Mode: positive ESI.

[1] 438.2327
85.028:13[C4H5O2+] 93.070:8[C7H9+] 95.085:9[C7H11+] 107.086:8[C8H11+] 149.132:35[C11H17+] 153.091:10[C9H13O2+] 163.148:16[C12H19+] 173.132:12[C13H17+] 181.159:7[C12H21O+] 191.143:30[C13H19O+] 209.154:80[C13H21O2+] 227.164:8[C13H23O3+] 245.174:100[C13H25O4+] 263.162:14
Call: C19H36NO10+; most likely C19H32O10 as [M+NH4]+. No structure assigned. Confidence 0.98. tR 256 s.

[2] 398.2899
60.081:30[C3H10N+] 71.086:20[C5H11+] 75.044:14[C3H7O2+] 81.070:23[C6H9+] 85.028:100[C4H5O2+] 93.055:41[C3H9O3+] 93.070:13[C7H9+] 95.086:28[C7H11+] 107.086:16[C8H11+] 109.101:34[C8H13+] 121.101:26[C9H13+] 162.112:43[C7H16NO3+] 380.279:39[C22H38NO4+ (loss of H2O)] 398.291:72[C22H40NO5+ precursor]
Call: acylcarnitine; CAR 15:2;O; C22H39NO5; [M+H]+. The places of the oxygens and of any double bond are not determined. tR 245 s.

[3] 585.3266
81.070:3 95.086:3 107.086:3 145.101:3 159.117:4 199.148:4 213.164:6[C16H21+] 245.154:5[C16H21O2+] 319.242:4 337.251:6 355.263:100[C24H35O2+] 356.267:11 373.274:30[C24H37O3+] 374.278:4
Call: C30H49O11+; most likely C30H48O11 as [M+H]+. No structure assigned. Confidence 0.71. tR 268 s.
Structure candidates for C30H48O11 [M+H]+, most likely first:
hyocholate 6-O-(beta-glucuronate), CC(CCC(=O)O)C1CCC2C3C(O)C(OC4OC(C(=O)O)C(O)C(O)C4O)C4CC(O)CCC4(C)C3CCC12C: 0.08
CC(CCC(=O)O)C1CCC2C3C(OC4OC(C(=O)O)C(O)C(O)C4O)C(O)C4CC(O)CCC4(C)C3CCC12C: 0.06
other: 0.86

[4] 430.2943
76.039:20[C2H6NO2+] 81.070:24[C6H9+] 84.081:44[C5H10N+] 95.085:21[C7H11+] 102.091:84[C5H12NO+] 109.101:20[C8H13+] 123.117:26[C9H15+] 159.117:18[C12H15+] 162.112:100[C7H16NO3+] 319.242:19[C24H31+] 337.252:30[C24H33O+ (loss of C2H7NO3)] 341.169:32 350.233:85[C20H32NO4+ (loss of C6H8)] 412.284:26[C26H38NO3+ (loss of H2O)]
Call: Ion formula C26H40NO4+; adduct and structure open. Confidence 1.00. tR 248 s.

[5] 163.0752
55.018:10[C3H3O+] 76.022:8 79.054:21[C6H7+ (loss of C4H4O2)] 83.013:14[C4H3O2+ (loss of C6H8)] 91.054:8[C7H7+ (loss of C3H4O2)] 93.070:7[C7H9+ (loss of C3H2O2)] 107.049:16[C7H7O+ (loss of C3H4O)] 107.085:11[C8H11+ (loss of C2O2)] 117.070:13[C9H9+ (loss of CH2O2)] 122.027:19 134.036:8[C8H6O2+•] 135.080:12[C9H11O+ (loss of CO)] 141.025:9 163.075:100[C10H11O2+ precursor]
Call: Ion formula C10H11O2+; adduct and structure open. Confidence 1.00. tR 242 s.

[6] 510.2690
85.028:7[C4H5O2+] 109.101:6[C8H13+] 141.018:6[C6H5O4+] 145.101:13[C11H13+] 171.117:33[C13H15+] 189.127:100[C13H17O+] 201.127:5[C14H17O+] 238.171:7 253.195:51[C19H25+] 271.205:71[C19H27O+] 272.208:6 299.200:71[C20H27O2+] 300.203:7 334.237:8[C20H32NO3+]
Call: C26H40NO9+; most likely C26H36O9 as [M+NH4]+. No structure assigned. Confidence 0.97. tR 265 s.

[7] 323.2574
57.070:33[C4H9+] 69.070:75[C5H9+] 81.070:87[C6H9+] 83.086:60[C6H11+] 93.070:36[C7H9+] 95.085:100[C7H11+] 107.086:52[C8H11+] 109.101:67[C8H13+] 111.044:33 121.101:46[C9H13+] 123.117:47[C9H15+] 133.101:35[C10H13+] 147.117:35[C11H15+] 161.096:33[C11H13O+]
Call: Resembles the [M+H]+ spectrum of FA 20:4 (m/z 305.2475); the precursor differs by +H2O. Ion formula C20H35O3+. Most simply water added: a hydrated form, or a less dehydrated ion of the same compound, position undetermined. Treat the relationship as a lead only. tR 268 s.

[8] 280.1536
69.070:4[C5H9+] 72.081:4 81.070:4 86.096:100[C5H12N+] 87.100:3 93.070:3 95.086:4 107.085:3 118.086:3 121.065:8[C8H9O+] 121.101:3 132.102:15[C6H14NO2+] 234.149:31[C14H20NO2+ (loss of CH2O2)] 280.156:3[C15H22NO4+ precursor]
Call: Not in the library, but it fragments like a known compound (CCC(C)C(NC(=O)CCc1ccccc1)C(=O)O) offset by +15.9949 = +O. That gives C15H21NO4 ([M+H]+). The scaffold is a hypothesis. tR 252 s.

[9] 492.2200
85.028:7[C4H5O2+] 86.096:10[C5H12N+] 109.101:7[C8H13+] 112.076:16[C6H10NO+] 137.060:16[C8H9O2+] 169.065:7[C12H9O+] 173.132:8[C13H17+] 229.086:11[C14H13O3+] 230.089:12 253.195:9[C19H25+] 271.205:9[C19H27O+] 299.200:14[C20H27O2+] 316.190:100[C19H26NO3+] 317.192:7
Call: Ion formula C23H35NNaO9+; adduct and structure open. This ion alone may not settle the call. Confidence 0.92. tR 247 s.

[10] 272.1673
67.055:59[C5H7+] 79.054:27[C6H7+] 81.070:54[C6H9+] 85.011:47[C4H5S+] 93.070:67[C7H9+] 95.085:56[C7H11+] 107.085:32[C8H11+] 109.101:40[C8H13+] 115.058:54[C6H11S+] 127.021:100[C6H7OS+] 135.117:83[C10H15+] 145.032:77[C6H9O2S+] 195.120:36[C12H19S+ (loss of C2H7NO2)] 255.141:99[C14H23O2S+ (loss of NH3)]
Call: Ion formula C14H26NO2S+; adduct and structure open. Confidence 0.93. tR 248 s.

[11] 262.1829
61.011:27[C2H5S+] 69.070:18[C5H9+] 81.070:13[C6H9+] 83.086:26[C6H11+] 93.070:17[C7H9+] 97.065:14[C6H9O+] 107.085:16[C8H11+] 111.080:12[C7H11O+] 121.101:13[C9H13+] 149.132:90[C11H17+] 167.143:63[C11H19O+ (loss of C2H9NOS)] 185.154:19[C11H21O2+ (loss of C2H7NS)] 209.117:13 245.157:100[C13H25O2S+ (loss of NH3)]
Call: Level 4: C13H28NO2S+. tR 267 s.

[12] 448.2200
81.070:18[C6H9+] 95.085:35[C7H11+] 109.101:26[C8H13+] 121.101:15[C9H13+] 173.132:16[C13H17+] 191.143:17[C13H19O+] 217.086:12[C13H13O3+] 219.138:28[C14H19O2+] 219.173:13[C15H23O+] 237.148:100[C14H21O3+] 237.185:42[C15H25O2+] 255.158:30[C14H23O4+] 309.257:20 355.263:12
Call: C20H34NO10+; most likely C20H30O10 as [M+NH4]+. No structure assigned. Confidence 0.95. tR 256 s.

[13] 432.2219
81.070:11[C6H9+] 95.085:20[C7H11+] 109.101:53[C8H13+] 119.085:11[C9H11+] 137.096:11[C9H13O+] 161.132:18[C12H17+] 173.117:10[C9H17O3+] 175.148:13[C13H19+] 185.132:17[C14H17+] 203.143:13[C14H19O+] 211.169:11[C13H23O2+] 221.154:21[C14H21O2+] 237.185:11[C15H25O2+] 239.164:100[C14H23O3+]
Call: Ion formula C20H34NO9+; adduct and structure open. Confidence 0.98. tR 242 s.

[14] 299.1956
69.070:9[C5H9+] 83.060:8[C4H7N2+] 83.086:4 84.044:22[C4H6NO+] 101.071:6[C4H9N2O+] 129.066:21[C5H9N2O2+] 130.050:100[C5H8NO3+] 135.117:3 147.076:17[C5H11N2O3+] 153.127:7[C10H17O+] 170.154:8[C10H20NO+] 299.197:3[C15H27N2O4+ precursor]
Call: Ion formula C15H27N2O4+; adduct and structure open. Confidence 1.00. tR 262 s.

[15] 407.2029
84.081:78[C5H10N+] 95.085:20[C7H11+] 113.060:35[C6H9O2+] 123.080:100[C8H11O+] 129.102:27[C6H13N2O+] 135.117:16[C10H15+] 171.084:59[C9H15OS+] 189.123:24[C8H17N2O3+] 206.154:12[C13H20NO+] 219.087:92[C10H19OS2+] 254.157:42[C14H24NOS+] 302.160:15[C15H28NOS2+] 359.199:30[C17H31N2O4S+ (loss of CH4S)] 407.200:14[C18H35N2O4S2+ precursor]
Call: C18H35N2O4S2+; most likely C18H34N2O4S2 as [M+H]+. No structure assigned. Class: Carboxylic acids and derivatives. Confidence 0.91. tR 249 s.
Structure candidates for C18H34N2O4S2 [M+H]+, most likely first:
CSCCC(CCCCC(=O)NCCCCC(NC(C)=O)C(=O)O)SC (in silico): 0.12
other: 0.88

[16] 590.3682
81.070:6[C6H9+] 85.029:5[C4H5O2+] 93.070:6[C7H9+] 95.086:6[C7H11+] 107.085:5[C8H11+] 109.101:6[C8H13+] 135.117:6[C10H15+] 136.112:7[C9H14N+] 141.018:8[C6H5O4+] 175.148:7[C13H19+] 396.326:5[C27H42NO+] 414.336:85[C27H44NO2+] 415.339:9 590.369:100[C33H52NO8+ precursor]
Call: C33H52NO8+; most likely C33H51NO8 as [M+H]+. No structure assigned. Confidence 0.91. tR 247 s.

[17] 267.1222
81.070:7[C6H9+] 93.070:10[C7H9+] 107.086:9[C8H11+] 121.065:7[C8H9O+] 121.101:8[C9H13+] 149.060:9[C9H9O2+] 149.096:12[C10H13O+] 165.055:100[C9H9O3+] 189.091:14[C12H13O2+ (loss of C2H6O3)] 193.049:47[C10H9O4+ (loss of C4H10O)] 203.107:15[C13H15O2+ (loss of CH2O2 + H2O)] 207.102:35[C12H15O3+ (loss of C2H4O2)] 211.060:39[C10H11O5+ (loss of C4H8)] 231.102:15[C14H15O3+ (loss of 2 H2O)]
Call: Ion formula C14H19O5+; adduct and structure open. Confidence 1.00. tR 256 s.

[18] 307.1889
69.070:13[C5H9+] 83.086:6[C6H11+] 95.086:4[C7H11+] 122.027:24 130.050:11 151.075:100[C9H11O2+] 152.078:4 163.075:11[C10H11O2+] 164.038:9 182.118:4 191.106:18[C12H15O2+] 201.131:6 271.169:5[C18H23O2+ (loss of 2 H2O)] 289.179:5[C18H25O3+ (loss of H2O)]
Call: C18H27O4+; most likely C18H26O4 as [M+H]+. No structure assigned. Confidence 0.93. tR 256 s.
Structure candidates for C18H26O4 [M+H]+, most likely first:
5'-Carboxy-gamma-chromanol, Cc1c(O)cc2c(c1C)OC(C)(CCCC(C)C(=O)O)CC2: 0.43
other: 0.57

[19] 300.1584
69.070:28[C5H9+] 84.081:12[C5H10N+] 85.028:26[C4H5O2+] 86.096:33[C5H12N+] 112.076:87[C6H10NO+] 141.070:18[C11H9+] 149.060:12[C9H9O2+] 169.065:65[C12H9O+] 173.060:13[C11H9O2+] 187.075:25[C12H11O2+] 197.060:25[C13H9O2+] 215.070:100[C13H11O3+ (loss of C5H11N)] 255.210:16 300.159:45[C18H22NO3+ precursor]
Call: C18H22NO3+; most likely C18H21NO3 as [M+H]+. No structure assigned. Confidence 0.92. tR 260 s.
Structure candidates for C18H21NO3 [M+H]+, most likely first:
O=C(C=CC=CC=Cc1ccc(O)c(O)c1)N1CCCCC1: 0.44
O=C(CC=CC=Cc1ccc2c(c1)OCO2)N1CCCCC1: 0.03
other: 0.53

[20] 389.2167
81.070:16[C6H9+] 95.085:19[C7H11+] 107.085:13[C8H11+] 121.065:21[C8H9O+] 135.080:22[C9H11O+] 167.143:28[C11H19O+] 173.132:35[C13H17+] 183.117:13[C14H15+] 191.143:19[C13H19O+] 201.127:31[C14H17O+] 209.153:34[C13H21O2+] 219.138:45 237.148:49[C14H21O3+] 255.159:100[C14H23O4+]
Call: C19H33O8+; most likely C19H32O8 as [M+H]+. No structure assigned. Confidence 0.97. tR 253 s.

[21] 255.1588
69.070:7[C5H9+] 81.070:7[C6H9+] 85.028:100[C4H5O2+] 93.070:5[C7H9+] 95.086:8[C7H11+] 107.086:6[C8H11+] 149.133:5[C11H17+] 173.132:11[C13H17+ (loss of CH6O4)] 174.136:5 195.101:44[C11H15O3+ (loss of C3H8O)] 201.127:5[C14H17O+ (loss of 3 H2O)] 219.138:9[C14H19O2+ (loss of 2 H2O)] 236.173:4 255.159:6[C14H23O4+ precursor]
Call: Ion formula C14H23O4+; adduct and structure open. Confidence 0.99. tR 253 s.

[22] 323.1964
81.070:36[C6H9+] 84.044:31[C4H6NO+] 91.054:27[C7H7+] 93.070:55[C7H9+] 129.066:34[C5H9N2O2+] 130.050:100[C5H8NO3+] 135.117:21[C10H15+] 147.076:54[C5H11N2O3+] 149.133:28[C11H17+] 159.092:43 159.117:51[C12H15+] 177.127:74[C12H17O+] 188.070:64 277.133:20
Call: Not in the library, but it fragments like FA 11:2 amide of glutamine offset by +12.0000 = +C. Formula C17H26N2O4, [M+H]+. Treat the relationship as a lead only. tR 255 s.

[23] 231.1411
61.011:47[C2H5S+] 69.070:82[C5H9+] 79.054:13[C6H7+] 81.070:22[C6H9+] 83.086:19[C6H11+] 93.070:29[C7H9+] 95.085:29[C7H11+] 97.065:37[C6H9O+] 107.086:37[C8H11+] 109.101:14[C8H13+] 111.117:14[C8H15+] 135.117:100[C10H15+ (loss of C2H8O2S)] 153.127:61[C10H17O+ (loss of C2H6OS)] 171.138:12[C10H19O2+ (loss of C2H4S)]
Call: Ion formula C12H23O2S+; adduct and structure open. Confidence 0.99. tR 245 s.

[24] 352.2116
60.081:3 85.028:100[C4H5O2+] 86.032:4 119.049:2 144.102:3 161.132:2 162.136:2 191.106:73[C12H15O2+] 192.110:4 209.117:25[C12H17O3+] 293.138:51[C16H21O5+ (loss of C3H9N)] 294.140:4 352.211:31[C19H30NO5+ precursor]
Call: Ion formula C19H30NO5+; adduct and structure open. Confidence 0.98. tR 265 s.

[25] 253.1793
69.070:22[C5H9+] 95.085:22[C7H11+] 107.085:21[C8H11+] 115.075:24[C6H11O2+] 119.085:27[C9H11+] 133.101:64[C10H13+] 135.117:22[C10H15+] 147.117:24[C11H15+] 149.132:50[C11H17+] 173.132:100[C13H17+ (loss of C2H8O3)] 175.148:28[C13H19+ (loss of C2H6O3)] 189.164:44[C14H21+ (loss of CH2O2 + H2O)] 217.159:35[C15H21O+ (loss of 2 H2O)] 235.169:79[C15H23O2+ (loss of H2O)]
Call: Ion formula C15H25O3+; adduct and structure open. Confidence 1.00. tR 253 s.

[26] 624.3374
145.101:38[C11H13+] 149.133:16[C11H17+] 201.163:11[C15H21+] 215.180:13[C16H23+] 227.143:10[C16H19O+] 309.257:100[C23H33+] 310.262:13 319.242:13[C24H31+] 337.252:41[C24H33O+] 355.263:63[C24H35O2+] 373.274:20[C24H37O3+] 430.295:40[C26H40NO4+] 448.305:86[C26H42NO5+] 449.310:12
Call: C32H50NO11+; most likely C32H49NO11 as [M+H]+. No structure assigned. Confidence 0.94. tR 257 s.

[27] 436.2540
69.070:13[C5H9+] 81.070:14[C6H9+] 83.085:11[C6H11+] 95.085:20[C7H11+] 97.101:20[C7H13+] 109.101:19[C8H13+] 119.086:12[C9H11+] 123.117:17[C9H15+] 133.101:18[C10H13+] 141.018:19[C6H5O4+] 165.164:14[C12H21+] 189.164:79[C14H21+] 207.174:100[C14H23O+] 225.185:50[C14H25O2+]
Call: C20H38NO9+; most likely C20H34O9 as [M+NH4]+. No structure assigned. Confidence 0.95. tR 264 s.

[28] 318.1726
69.070:42[C5H9+] 77.006:100[C2H5OS+] 79.001:49 81.070:53[C6H9+] 85.028:38[C4H5O2+] 88.039:53[C3H6NO2+] 94.032:78[C2H8NOS+] 95.085:64[C7H11+] 96.028:39 137.132:57[C10H17+] 161.132:54[C12H17+] 169.104:69[C10H17S+] 179.143:31[C12H19O+] 229.126:48[C12H21O2S+ (loss of C3H7NO2)]
Call: Ion formula probably C15H28NO4S+. Confidence 0.81. tR 258 s.

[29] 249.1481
81.070:38[C6H9+] 93.070:100[C7H9+] 95.085:30[C7H11+] 107.085:46[C8H11+] 119.086:33[C9H11+] 121.065:48[C8H9O+] 121.101:74[C9H13+] 133.101:23[C10H13+] 135.117:40[C10H15+] 153.127:30[C10H17O+ (loss of C5H4O2)] 165.055:40[C9H9O3+ (loss of C6H12)] 175.148:22[C13H19+ (loss of C2H2O3)] 207.101:22[C12H15O3+ (loss of C3H6)] 231.141:44
Call: C15H21O3+; most likely C15H20O3 as [M+H]+. No structure assigned. Confidence 0.75. tR 250 s.

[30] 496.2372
81.070:8[C6H9+] 91.054:6[C7H7+] 93.070:5[C7H9+] 99.044:7[C5H7O2+] 105.070:5[C8H9+] 107.085:12[C8H11+] 109.101:28[C8H13+] 123.117:9[C9H15+] 133.101:61[C10H13+] 141.127:15[C9H17O+] 151.112:51[C10H15O+] 169.122:100[C10H17O2+] 187.133:34[C10H19O3+] 285.169:42[C15H25O5+]
Call: C21H38NO12+; most likely C21H34O12 as [M+NH4]+. No structure assigned. Confidence 0.99. tR 242 s.

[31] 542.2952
61.040:15 85.029:9[C4H5O2+] 141.018:7[C6H5O4+] 147.044:36[C9H7O2+] 147.080:13[C10H11O+] 229.159:14[C16H21O+] 253.196:9 271.205:11[C19H27O+] 284.173:9 285.185:8[C19H25O2+] 313.215:16[C21H29O2+] 331.226:100[C21H31O3+] 332.229:11 349.238:18[C21H33O4+]
Call: C27H44NO10+; most likely C27H40O10 as [M+NH4]+. No structure assigned. Confidence 0.92. tR 243 s.
Structure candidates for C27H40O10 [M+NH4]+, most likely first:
CC12CC(=O)C3C(CCC4CC(O)CCC43C)C1CCC2C(=O)COC1OC(C(=O)O)C(O)C(O)C1O: 0.07
CC12CC(=O)C3C(CCC4CC(OC5OC(C(=O)O)C(O)C(O)C5O)CCC43C)C1CCC2C(=O)CO: 0.06
other: 0.87

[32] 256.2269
67.055:13[C5H7+] 69.070:39[C5H9+] 81.070:29[C6H9+] 85.028:16[C4H5O2+] 93.070:10[C7H9+] 95.085:34[C7H11+] 109.101:11[C8H13+] 119.085:11[C9H11+] 135.117:11[C10H15+] 137.132:12[C10H17+] 161.132:12[C12H17+ (loss of C3H13NO2)] 169.104:22 197.153:100[C12H21O2+ (loss of C3H9N)] 256.228:27[C15H30NO2+ precursor]
Call: C15H30NO2+; most likely C15H30NO2 as [M]+. No structure assigned. Confidence 0.93. tR 264 s.

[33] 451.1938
81.069:6[C6H9+] 95.085:8[C7H11+] 137.132:6[C10H17+] 161.133:9[C12H17+] 169.104:11 199.022:6[C6H8NaO6+] 211.114:6 221.154:7[C14H21O2+] 229.126:13 257.152:78[C15H22NaO2+] 258.157:7 275.161:100[C15H24NaO3+] 276.164:7 433.183:7[C21H30NaO8+ (loss of H2O)]
Call: C21H32NaO9+; most likely C21H32O9 as [M+Na]+. No structure assigned. Confidence 0.93. tR 247 s.

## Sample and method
Source: Homo sapiens
Instrument: Q Exactive
Preparation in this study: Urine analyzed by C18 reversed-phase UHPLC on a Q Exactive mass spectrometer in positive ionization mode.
Method: C18 RP-UHPLC positive mode, Q Exactive
Material: urine
Clinical group: healthy
Data set: SEED Grants - - Urine
